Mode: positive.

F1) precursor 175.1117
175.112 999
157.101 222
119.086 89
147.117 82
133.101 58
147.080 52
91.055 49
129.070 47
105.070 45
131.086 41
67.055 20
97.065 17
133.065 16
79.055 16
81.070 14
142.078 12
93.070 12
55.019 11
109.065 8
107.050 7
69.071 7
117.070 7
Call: Assigned ions: 157.101 C12H13+, 147.117 C11H15+, 147.080 C10H11O+, 133.101 C10H13+, 119.086 C9H11+, 91.055 C7H7+. Ion formula C12H15O+; adduct and structure open. May be an in-source fragment. Observed at 8.4 min.

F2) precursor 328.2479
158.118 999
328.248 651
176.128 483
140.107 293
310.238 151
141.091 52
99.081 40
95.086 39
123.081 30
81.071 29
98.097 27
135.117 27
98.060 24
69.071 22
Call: Level 3: C18H33NO4 | [M+H]+ | CC(C)CC1NC(=O)CCCCCCCC(C)OC(=O)CC1O or isomer. Observed at 8.4 min.

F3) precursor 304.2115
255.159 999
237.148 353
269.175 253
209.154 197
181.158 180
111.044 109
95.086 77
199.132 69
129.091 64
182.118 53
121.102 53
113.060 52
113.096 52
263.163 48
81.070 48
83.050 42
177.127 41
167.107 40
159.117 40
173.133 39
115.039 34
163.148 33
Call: C15H30NO5+; most likely C15H26O5 as [M+NH4]+. No structure assigned. Observed at 8.4 min.

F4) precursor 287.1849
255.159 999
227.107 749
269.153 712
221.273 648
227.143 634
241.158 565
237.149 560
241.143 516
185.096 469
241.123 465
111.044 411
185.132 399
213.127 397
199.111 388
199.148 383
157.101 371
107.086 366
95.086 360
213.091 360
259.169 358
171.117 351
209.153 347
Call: Ion formula C15H27O5+; adduct and structure open. Another ion of the same compound would help confirm this. Observed at 8.5 min.

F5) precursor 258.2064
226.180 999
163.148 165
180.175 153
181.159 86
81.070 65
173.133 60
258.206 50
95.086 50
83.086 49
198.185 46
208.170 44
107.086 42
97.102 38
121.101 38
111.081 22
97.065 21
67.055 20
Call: Main product ions: 226.180 C13H24NO2+, 180.175 C12H22N+, 163.148 C12H19+. C14H28NO3+; most likely C14H27NO3 as [M+H]+. No structure assigned. Observed at 8.5 min.
Possible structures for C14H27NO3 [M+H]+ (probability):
- COC(=O)CCCCCCCCCCCC(N)=O (in silico), p=0.09
- 14-amino-14-oxotetradecanoic acid, NC(=O)CCCCCCCCCCCCC(=O)O (in silico), p=0.03
- something else, p=0.88

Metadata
Study organism: Synechococcus and Environmental
MS platform: Q-Exactive HF
Preparation in this study: DOM extracted on PPL solid phase; LC-MS/MS on Q-Exactive HF in positive mode, data-dependent MS2.
Sample: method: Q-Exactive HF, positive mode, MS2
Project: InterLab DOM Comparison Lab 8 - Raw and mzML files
Tags: InterLab DOM Samples
Repository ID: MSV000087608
